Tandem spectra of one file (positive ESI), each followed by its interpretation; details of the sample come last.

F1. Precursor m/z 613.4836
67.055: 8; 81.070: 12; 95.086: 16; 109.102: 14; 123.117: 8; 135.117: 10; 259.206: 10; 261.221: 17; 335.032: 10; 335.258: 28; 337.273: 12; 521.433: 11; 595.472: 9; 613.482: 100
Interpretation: Ion C39H65O5+, likely [M+H]+ of C39H64O5; structure open. (p = 0.95). Retention 7.1 min.
Peak assignments: 613.482 C39H65O5+ (precursor); 595.472 C39H63O4+ loss of H2O; 337.273 C21H37O3+; 335.258 C21H35O3+; 261.221 C18H29O+; 259.206 C18H27O+; 135.117 C10H15+; 123.117 C9H15+; 109.102 C8H13+; 95.086 C7H11+; 81.070 C6H9+; 67.055 C5H7+

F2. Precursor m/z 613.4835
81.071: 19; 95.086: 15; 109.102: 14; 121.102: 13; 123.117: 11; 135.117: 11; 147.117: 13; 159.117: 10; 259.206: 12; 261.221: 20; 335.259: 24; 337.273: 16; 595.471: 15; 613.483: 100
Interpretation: Ion C39H65O5+, likely [M+H]+ of C39H64O5; structure open. Class: Glycerolipids. (p = 0.96). Retention 7.1 min.
Peak assignments: 613.483 C39H65O5+ (precursor); 595.471 C39H63O4+ loss of H2O; 337.273 C21H37O3+; 335.259 C21H35O3+; 261.221 C18H29O+; 259.206 C18H27O+; 159.117 C12H15+; 147.117 C11H15+; 135.117 C10H15+; 123.117 C9H15+; 121.102 C9H13+; 109.102 C8H13+; 95.086 C7H11+; 81.071 C6H9+

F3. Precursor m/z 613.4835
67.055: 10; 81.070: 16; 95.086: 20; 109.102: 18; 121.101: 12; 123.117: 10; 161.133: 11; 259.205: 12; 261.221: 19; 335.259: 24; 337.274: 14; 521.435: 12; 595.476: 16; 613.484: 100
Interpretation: Ion C39H65O5+, likely [M+H]+ of C39H64O5; structure open. Class: Glycerolipids. (p = 0.96). Retention 7.1 min.
Peak assignments: 613.484 C39H65O5+ (precursor); 595.476 C39H63O4+ loss of H2O; 521.435 C36H57O2+ loss of C3H8O3; 337.274 C21H37O3+; 335.259 C21H35O3+; 261.221 C18H29O+; 259.205 C18H27O+; 161.133 C12H17+; 123.117 C9H15+; 121.101 C9H13+; 109.102 C8H13+; 95.086 C7H11+; 81.070 C6H9+; 67.055 C5H7+

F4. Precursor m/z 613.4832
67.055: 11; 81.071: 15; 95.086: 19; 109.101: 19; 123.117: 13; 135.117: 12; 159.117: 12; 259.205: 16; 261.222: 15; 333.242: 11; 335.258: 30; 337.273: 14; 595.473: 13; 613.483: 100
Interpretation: Ion C39H65O5+, likely [M+H]+ of C39H64O5; structure open. (p = 0.96). Retention 7.1 min.
Peak assignments: 613.483 C39H65O5+ (precursor); 595.473 C39H63O4+ loss of H2O; 337.273 C21H37O3+; 335.258 C21H35O3+; 333.242 C21H33O3+; 261.222 C18H29O+; 259.205 C18H27O+; 159.117 C12H15+; 135.117 C10H15+; 123.117 C9H15+; 109.101 C8H13+; 95.086 C7H11+; 81.071 C6H9+; 67.055 C5H7+

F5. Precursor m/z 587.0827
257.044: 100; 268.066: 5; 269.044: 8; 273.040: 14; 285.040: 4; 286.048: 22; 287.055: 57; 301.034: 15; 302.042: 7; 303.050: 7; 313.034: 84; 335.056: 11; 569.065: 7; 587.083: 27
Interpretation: Ion C30H19O13+, likely [M+H]+ of C30H18O13; structure open. (p = 0.97). Retention 7.2 min.
Peak assignments: 587.083 C30H19O13+ (precursor); 335.056 C19H11O6+; 313.034 C16H9O7+; 303.050 C15H11O7+; 301.034 C15H9O7+; 287.055 C15H11O6+; 286.048 C15H10O6+•; 285.040 C15H9O6+; 273.040 C14H9O6+; 269.044 C15H9O5+; 257.044 C14H9O5+

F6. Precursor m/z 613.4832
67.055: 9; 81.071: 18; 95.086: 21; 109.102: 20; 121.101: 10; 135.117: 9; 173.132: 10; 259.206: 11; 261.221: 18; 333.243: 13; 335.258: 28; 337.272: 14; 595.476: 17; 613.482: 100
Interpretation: Ion C39H65O5+, likely [M+H]+ of C39H64O5; structure open. (p = 0.96). Retention 7.2 min.
Peak assignments: 613.482 C39H65O5+ (precursor); 335.258 C21H35O3+; 333.243 C21H33O3+; 261.221 C18H29O+; 259.206 C18H27O+; 173.132 C13H17+; 135.117 C10H15+; 121.101 C9H13+; 109.102 C8H13+; 95.086 C7H11+; 81.071 C6H9+; 67.055 C5H7+

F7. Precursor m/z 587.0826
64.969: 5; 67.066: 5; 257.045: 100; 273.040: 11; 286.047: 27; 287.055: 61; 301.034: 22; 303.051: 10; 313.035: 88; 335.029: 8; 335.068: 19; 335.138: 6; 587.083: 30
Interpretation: Ion C30H19O13+, likely [M+H]+ of C30H18O13; structure open. (p = 0.97). Retention 7.2 min.
Peak assignments: 587.083 C30H19O13+ (precursor); 313.035 C16H9O7+; 303.051 C15H11O7+; 301.034 C15H9O7+; 287.055 C15H11O6+; 286.047 C15H10O6+•; 273.040 C14H9O6+; 257.045 C14H9O5+

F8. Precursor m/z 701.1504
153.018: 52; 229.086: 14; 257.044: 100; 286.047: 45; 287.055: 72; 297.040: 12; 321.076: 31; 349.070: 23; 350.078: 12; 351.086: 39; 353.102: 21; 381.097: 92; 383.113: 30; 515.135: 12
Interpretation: Ion C36H29O15+, likely [M+H]+ of C36H28O15; structure open. Class: Flavonoids. (p = 0.95). Retention 7.2 min.
Peak assignments: 515.135 C29H23O9+; 383.113 C21H19O7+; 381.097 C21H17O7+; 353.102 C20H17O6+; 351.086 C20H15O6+; 350.078 C20H14O6+•; 349.070 C20H13O6+; 321.076 C19H13O5+; 297.040 C16H9O6+; 287.055 C15H11O6+; 286.047 C15H10O6+•; 257.044 C14H9O5+; 229.086 C14H13O3+; 153.018 C7H5O4+

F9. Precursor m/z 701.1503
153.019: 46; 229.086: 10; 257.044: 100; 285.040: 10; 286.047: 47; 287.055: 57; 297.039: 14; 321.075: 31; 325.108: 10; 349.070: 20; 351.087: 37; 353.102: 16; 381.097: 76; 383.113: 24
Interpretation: Ion C36H29O15+, likely [M+H]+ of C36H28O15; structure open. (p = 0.95). Retention 7.2 min.
Peak assignments: 383.113 C21H19O7+; 381.097 C21H17O7+; 353.102 C20H17O6+; 351.087 C20H15O6+; 349.070 C20H13O6+; 325.108 C19H17O5+; 321.075 C19H13O5+; 297.039 C16H9O6+; 287.055 C15H11O6+; 286.047 C15H10O6+•; 285.040 C15H9O6+; 257.044 C14H9O5+; 229.086 C14H13O3+; 153.019 C7H5O4+

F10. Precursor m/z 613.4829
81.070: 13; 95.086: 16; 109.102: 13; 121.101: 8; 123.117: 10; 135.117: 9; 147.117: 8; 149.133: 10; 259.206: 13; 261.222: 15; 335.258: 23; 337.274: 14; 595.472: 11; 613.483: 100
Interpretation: Ion C39H65O5+, likely [M+H]+ of C39H64O5; structure open. (p = 0.97). Retention 7.2 min.
Peak assignments: 613.483 C39H65O5+ (precursor); 595.472 C39H63O4+ loss of H2O; 337.274 C21H37O3+; 335.258 C21H35O3+; 261.222 C18H29O+; 259.206 C18H27O+; 149.133 C11H17+; 147.117 C11H15+; 135.117 C10H15+; 123.117 C9H15+; 121.101 C9H13+; 109.102 C8H13+; 95.086 C7H11+; 81.070 C6H9+

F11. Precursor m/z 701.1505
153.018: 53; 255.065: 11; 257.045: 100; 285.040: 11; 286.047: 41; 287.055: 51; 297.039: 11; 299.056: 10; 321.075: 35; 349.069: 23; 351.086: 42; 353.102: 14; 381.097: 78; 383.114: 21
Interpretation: Ion C36H29O15+, likely [M+H]+ of C36H28O15; structure open. (p = 0.95). Retention 7.2 min.
Peak assignments: 383.114 C21H19O7+; 381.097 C21H17O7+; 353.102 C20H17O6+; 351.086 C20H15O6+; 321.075 C19H13O5+; 299.056 C16H11O6+; 297.039 C16H9O6+; 287.055 C15H11O6+; 286.047 C15H10O6+•; 285.040 C15H9O6+; 257.045 C14H9O5+; 255.065 C15H11O4+; 153.018 C7H5O4+

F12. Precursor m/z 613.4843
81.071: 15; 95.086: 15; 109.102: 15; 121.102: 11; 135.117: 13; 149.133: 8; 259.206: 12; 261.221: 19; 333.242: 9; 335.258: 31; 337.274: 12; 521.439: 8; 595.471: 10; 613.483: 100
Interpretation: Ion C39H65O5+, likely [M+H]+ of C39H64O5; structure open. (p = 0.98). Retention 7.2 min.
Peak assignments: 613.483 C39H65O5+ (precursor); 595.471 C39H63O4+ loss of H2O; 521.439 C36H57O2+ loss of C3H8O3; 337.274 C21H37O3+; 335.258 C21H35O3+; 333.242 C21H33O3+; 261.221 C18H29O+; 259.206 C18H27O+; 149.133 C11H17+; 135.117 C10H15+; 121.102 C9H13+; 109.102 C8H13+; 95.086 C7H11+; 81.071 C6H9+

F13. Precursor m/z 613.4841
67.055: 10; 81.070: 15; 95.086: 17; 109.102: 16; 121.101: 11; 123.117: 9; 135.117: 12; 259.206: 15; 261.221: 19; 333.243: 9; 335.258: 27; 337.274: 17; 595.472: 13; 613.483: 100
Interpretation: Ion C39H65O5+, likely [M+H]+ of C39H64O5; structure open. Class: Glycerolipids. (p = 0.98). Retention 7.3 min.
Peak assignments: 613.483 C39H65O5+ (precursor); 595.472 C39H63O4+ loss of H2O; 337.274 C21H37O3+; 335.258 C21H35O3+; 333.243 C21H33O3+; 261.221 C18H29O+; 259.206 C18H27O+; 135.117 C10H15+; 123.117 C9H15+; 121.101 C9H13+; 109.102 C8H13+; 95.086 C7H11+; 81.070 C6H9+; 67.055 C5H7+

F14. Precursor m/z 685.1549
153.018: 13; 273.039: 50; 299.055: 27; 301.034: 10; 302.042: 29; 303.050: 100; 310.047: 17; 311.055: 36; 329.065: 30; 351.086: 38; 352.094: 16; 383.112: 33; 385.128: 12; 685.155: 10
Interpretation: Ion C36H29O14+, likely [M+H]+ of C36H28O14; structure open. (p = 0.98). Retention 7.3 min.
Peak assignments: 685.155 C36H29O14+ (precursor); 385.128 C21H21O7+; 383.112 C21H19O7+; 352.094 C20H16O6+•; 351.086 C20H15O6+; 329.065 C17H13O7+; 311.055 C17H11O6+; 310.047 C17H10O6+•; 303.050 C15H11O7+; 302.042 C15H10O7+•; 301.034 C15H9O7+; 299.055 C16H11O6+; 273.039 C14H9O6+; 153.018 C7H5O4+

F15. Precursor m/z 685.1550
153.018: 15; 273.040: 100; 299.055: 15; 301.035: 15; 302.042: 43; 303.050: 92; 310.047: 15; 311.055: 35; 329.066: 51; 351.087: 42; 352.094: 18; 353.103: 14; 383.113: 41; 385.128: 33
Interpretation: Ion C36H29O14+, likely [M+H]+ of C36H28O14; structure open. (p = 0.98). Retention 7.4 min.
Peak assignments: 385.128 C21H21O7+; 383.113 C21H19O7+; 353.103 C20H17O6+; 352.094 C20H16O6+•; 351.087 C20H15O6+; 329.066 C17H13O7+; 311.055 C17H11O6+; 310.047 C17H10O6+•; 303.050 C15H11O7+; 302.042 C15H10O7+•; 301.035 C15H9O7+; 299.055 C16H11O6+; 273.040 C14H9O6+; 153.018 C7H5O4+

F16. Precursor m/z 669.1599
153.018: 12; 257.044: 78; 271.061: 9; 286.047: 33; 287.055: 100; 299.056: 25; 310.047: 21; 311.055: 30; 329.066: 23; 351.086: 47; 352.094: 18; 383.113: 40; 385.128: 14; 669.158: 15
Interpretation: Ion C36H29O13+, likely [M+H]+ of C36H28O13; structure open. (p = 0.95). Retention 7.5 min.
Peak assignments: 669.158 C36H29O13+ (precursor); 385.128 C21H21O7+; 383.113 C21H19O7+; 352.094 C20H16O6+•; 351.086 C20H15O6+; 329.066 C17H13O7+; 311.055 C17H11O6+; 310.047 C17H10O6+•; 299.056 C16H11O6+; 287.055 C15H11O6+; 286.047 C15H10O6+•; 271.061 C15H11O5+; 257.044 C14H9O5+; 153.018 C7H5O4+

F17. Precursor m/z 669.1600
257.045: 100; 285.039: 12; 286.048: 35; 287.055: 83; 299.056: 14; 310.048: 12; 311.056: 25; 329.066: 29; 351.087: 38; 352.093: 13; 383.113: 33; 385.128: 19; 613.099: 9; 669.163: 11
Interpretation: Ion C36H29O13+, likely [M+H]+ of C36H28O13; structure open. (p = 0.95). Retention 7.5 min.
Peak assignments: 669.163 C36H29O13+ (precursor); 613.099 C32H21O13+ loss of C4H8; 385.128 C21H21O7+; 383.113 C21H19O7+; 352.093 C20H16O6+•; 351.087 C20H15O6+; 329.066 C17H13O7+; 311.056 C17H11O6+; 310.048 C17H10O6+•; 299.056 C16H11O6+; 287.055 C15H11O6+; 286.048 C15H10O6+•; 285.039 C15H9O6+; 257.045 C14H9O5+

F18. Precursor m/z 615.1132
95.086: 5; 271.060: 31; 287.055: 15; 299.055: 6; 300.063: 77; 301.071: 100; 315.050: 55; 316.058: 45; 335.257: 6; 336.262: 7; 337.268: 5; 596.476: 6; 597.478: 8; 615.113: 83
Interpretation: Composition C32H23O13+; not identified further. (p = 0.90). Retention 7.5 min.
Peak assignments: 615.113 C32H23O13+ (precursor); 316.058 C16H12O7+•; 315.050 C16H11O7+; 301.071 C16H13O6+; 300.063 C16H12O6+•; 299.055 C16H11O6+; 287.055 C15H11O6+; 271.060 C15H11O5+
Possible structures for C32H22O13 [M+H]+ (probability): COc1cc(O)c2c(=O)c(O)c(-c3ccc(Oc4ccc(-c5oc6cc(O)cc(O)c6c(=O)c5O)cc4OC)c(O)c3)oc2c1 (29%); COc1c(-c2ccc(O)c(O)c2)oc2c(-c3c(-c4oc5cc(O)cc(O)c5c(=O)c4OC)ccc(O)c3O)c(O)ccc2c1=O (in silico) (3%); other (68%)

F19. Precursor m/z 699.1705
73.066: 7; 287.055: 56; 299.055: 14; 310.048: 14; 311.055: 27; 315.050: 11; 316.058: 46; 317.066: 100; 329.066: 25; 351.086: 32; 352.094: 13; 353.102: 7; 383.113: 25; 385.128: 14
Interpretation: Ion C37H31O14+, likely [M+H]+ of C37H30O14; structure open. (p = 0.96). Retention 7.6 min.
Peak assignments: 385.128 C21H21O7+; 383.113 C21H19O7+; 353.102 C20H17O6+; 352.094 C20H16O6+•; 351.086 C20H15O6+; 329.066 C17H13O7+; 317.066 C16H13O7+; 316.058 C16H12O7+•; 315.050 C16H11O7+; 311.055 C17H11O6+; 310.048 C17H10O6+•; 299.055 C16H11O6+; 287.055 C15H11O6+; 73.066 C4H9O+

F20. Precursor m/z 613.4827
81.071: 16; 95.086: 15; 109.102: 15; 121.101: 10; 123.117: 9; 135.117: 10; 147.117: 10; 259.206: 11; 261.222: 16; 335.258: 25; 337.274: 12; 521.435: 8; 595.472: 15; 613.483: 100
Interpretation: Ion C39H65O5+, likely [M+H]+ of C39H64O5; structure open. (p = 0.98). Retention 7.6 min.
Peak assignments: 613.483 C39H65O5+ (precursor); 595.472 C39H63O4+ loss of H2O; 521.435 C36H57O2+ loss of C3H8O3; 337.274 C21H37O3+; 335.258 C21H35O3+; 261.222 C18H29O+; 259.206 C18H27O+; 147.117 C11H15+; 135.117 C10H15+; 123.117 C9H15+; 121.101 C9H13+; 109.102 C8H13+; 95.086 C7H11+; 81.071 C6H9+

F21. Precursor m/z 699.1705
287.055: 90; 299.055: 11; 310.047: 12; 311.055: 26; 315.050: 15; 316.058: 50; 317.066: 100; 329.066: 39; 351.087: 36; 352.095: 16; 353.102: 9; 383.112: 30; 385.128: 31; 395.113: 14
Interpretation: Ion C37H31O14+, likely [M+H]+ of C37H30O14; structure open. (p = 0.96). Retention 7.6 min.
Peak assignments: 395.113 C22H19O7+; 385.128 C21H21O7+; 383.112 C21H19O7+; 353.102 C20H17O6+; 352.095 C20H16O6+•; 351.087 C20H15O6+; 329.066 C17H13O7+; 317.066 C16H13O7+; 316.058 C16H12O7+•; 315.050 C16H11O7+; 311.055 C17H11O6+; 310.047 C17H10O6+•; 299.055 C16H11O6+; 287.055 C15H11O6+

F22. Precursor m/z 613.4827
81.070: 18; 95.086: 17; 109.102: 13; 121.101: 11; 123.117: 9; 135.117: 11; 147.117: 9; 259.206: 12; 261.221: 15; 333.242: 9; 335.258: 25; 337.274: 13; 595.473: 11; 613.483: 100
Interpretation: Ion C39H65O5+, likely [M+H]+ of C39H64O5; structure open. (p = 0.98). Retention 7.6 min.
Peak assignments: 613.483 C39H65O5+ (precursor); 595.473 C39H63O4+ loss of H2O; 337.274 C21H37O3+; 335.258 C21H35O3+; 333.242 C21H33O3+; 261.221 C18H29O+; 259.206 C18H27O+; 147.117 C11H15+; 135.117 C10H15+; 123.117 C9H15+; 121.101 C9H13+; 109.102 C8H13+; 95.086 C7H11+; 81.070 C6H9+

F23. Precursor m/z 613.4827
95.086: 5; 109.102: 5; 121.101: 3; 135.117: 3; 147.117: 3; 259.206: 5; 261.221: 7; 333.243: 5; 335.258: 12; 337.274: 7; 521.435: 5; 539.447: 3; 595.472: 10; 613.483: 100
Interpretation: Ion C39H65O5+, likely [M+H]+ of C39H64O5; structure open. Class: Glycerolipids. (p = 0.95). Retention 7.6 min.
Peak assignments: 613.483 C39H65O5+ (precursor); 595.472 C39H63O4+ loss of H2O; 539.447 C36H59O3+ loss of C3H6O2; 521.435 C36H57O2+ loss of C3H8O3; 337.274 C21H37O3+; 335.258 C21H35O3+; 333.243 C21H33O3+; 261.221 C18H29O+; 259.206 C18H27O+; 147.117 C11H15+; 135.117 C10H15+; 121.101 C9H13+; 109.102 C8H13+; 95.086 C7H11+

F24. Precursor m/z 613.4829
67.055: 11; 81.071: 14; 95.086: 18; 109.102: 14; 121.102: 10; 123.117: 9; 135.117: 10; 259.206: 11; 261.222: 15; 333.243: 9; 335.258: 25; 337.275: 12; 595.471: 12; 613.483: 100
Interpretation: Ion C39H65O5+, likely [M+H]+ of C39H64O5; structure open. Class: Glycerolipids. (p = 0.98). Retention 7.6 min.
Peak assignments: 613.483 C39H65O5+ (precursor); 595.471 C39H63O4+ loss of H2O; 337.275 C21H37O3+; 335.258 C21H35O3+; 333.243 C21H33O3+; 261.222 C18H29O+; 259.206 C18H27O+; 135.117 C10H15+; 123.117 C9H15+; 121.102 C9H13+; 109.102 C8H13+; 95.086 C7H11+; 81.071 C6H9+; 67.055 C5H7+

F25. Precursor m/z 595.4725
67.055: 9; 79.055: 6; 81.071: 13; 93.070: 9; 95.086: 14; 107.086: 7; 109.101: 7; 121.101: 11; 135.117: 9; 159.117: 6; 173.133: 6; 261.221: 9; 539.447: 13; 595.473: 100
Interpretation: Composition C39H63O4+; not identified further. Class: Glycerolipids. (p = 1.00). Retention 7.6 min.
Peak assignments: 595.473 C39H63O4+ (precursor); 539.447 C36H59O3+ loss of C3H4O; 261.221 C18H29O+; 173.133 C13H17+; 159.117 C12H15+; 135.117 C10H15+; 121.101 C9H13+; 109.101 C8H13+; 107.086 C8H11+; 95.086 C7H11+; 93.070 C7H9+; 81.071 C6H9+; 79.055 C6H7+; 67.055 C5H7+

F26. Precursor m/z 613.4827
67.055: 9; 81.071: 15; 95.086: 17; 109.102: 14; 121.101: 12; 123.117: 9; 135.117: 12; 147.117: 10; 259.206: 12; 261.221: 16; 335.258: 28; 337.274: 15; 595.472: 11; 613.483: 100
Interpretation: Ion C39H65O5+, likely [M+H]+ of C39H64O5; structure open. (p = 0.98). Retention 7.6 min.
Peak assignments: 613.483 C39H65O5+ (precursor); 595.472 C39H63O4+ loss of H2O; 337.274 C21H37O3+; 335.258 C21H35O3+; 261.221 C18H29O+; 259.206 C18H27O+; 147.117 C11H15+; 135.117 C10H15+; 123.117 C9H15+; 121.101 C9H13+; 109.102 C8H13+; 95.086 C7H11+; 81.071 C6H9+; 67.055 C5H7+

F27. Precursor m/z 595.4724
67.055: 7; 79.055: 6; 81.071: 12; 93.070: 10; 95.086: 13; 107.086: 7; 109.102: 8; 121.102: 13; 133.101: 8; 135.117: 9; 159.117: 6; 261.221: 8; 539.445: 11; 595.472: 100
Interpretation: Composition C39H63O4+; not identified further. (p = 1.00). Retention 7.7 min.
Peak assignments: 595.472 C39H63O4+ (precursor); 539.445 C36H59O3+ loss of C3H4O; 261.221 C18H29O+; 159.117 C12H15+; 135.117 C10H15+; 133.101 C10H13+; 121.102 C9H13+; 109.102 C8H13+; 107.086 C8H11+; 95.086 C7H11+; 93.070 C7H9+; 81.071 C6H9+; 79.055 C6H7+; 67.055 C5H7+

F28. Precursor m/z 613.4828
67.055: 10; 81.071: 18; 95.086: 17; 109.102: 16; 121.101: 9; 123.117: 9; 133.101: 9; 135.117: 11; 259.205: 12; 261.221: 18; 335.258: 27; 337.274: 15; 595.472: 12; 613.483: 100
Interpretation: Ion C39H65O5+, likely [M+H]+ of C39H64O5; structure open. (p = 0.98). Retention 7.7 min.
Peak assignments: 613.483 C39H65O5+ (precursor); 595.472 C39H63O4+ loss of H2O; 337.274 C21H37O3+; 335.258 C21H35O3+; 261.221 C18H29O+; 259.205 C18H27O+; 135.117 C10H15+; 133.101 C10H13+; 123.117 C9H15+; 121.101 C9H13+; 109.102 C8H13+; 95.086 C7H11+; 81.071 C6H9+; 67.055 C5H7+

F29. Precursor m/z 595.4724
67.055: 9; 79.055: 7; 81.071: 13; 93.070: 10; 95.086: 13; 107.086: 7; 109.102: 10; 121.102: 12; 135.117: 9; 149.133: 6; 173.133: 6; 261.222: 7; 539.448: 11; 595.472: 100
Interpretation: Composition C39H63O4+; not identified further. (p = 1.00). Retention 7.7 min.
Peak assignments: 595.472 C39H63O4+ (precursor); 539.448 C36H59O3+ loss of C3H4O; 261.222 C18H29O+; 173.133 C13H17+; 149.133 C11H17+; 135.117 C10H15+; 121.102 C9H13+; 109.102 C8H13+; 107.086 C8H11+; 95.086 C7H11+; 93.070 C7H9+; 81.071 C6H9+; 79.055 C6H7+; 67.055 C5H7+

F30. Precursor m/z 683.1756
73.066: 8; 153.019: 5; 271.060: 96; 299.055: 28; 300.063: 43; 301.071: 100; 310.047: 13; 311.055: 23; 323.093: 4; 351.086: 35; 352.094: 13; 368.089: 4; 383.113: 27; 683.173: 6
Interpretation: Ion C37H31O13+, likely [M+H]+ of C37H30O13; structure open. (p = 0.94). Retention 7.7 min.
Peak assignments: 683.173 C37H31O13+ (precursor); 383.113 C21H19O7+; 352.094 C20H16O6+•; 351.086 C20H15O6+; 311.055 C17H11O6+; 310.047 C17H10O6+•; 301.071 C16H13O6+; 300.063 C16H12O6+•; 299.055 C16H11O6+; 271.060 C15H11O5+; 153.019 C7H5O4+; 73.066 C4H9O+

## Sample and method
Sample origin: Podophyllum peltatum
MS platform: Orbitrap Fusion
Material: stem
Setting: botanical garden, adult live plants
Data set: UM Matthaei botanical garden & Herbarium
Tags: Plant peptides
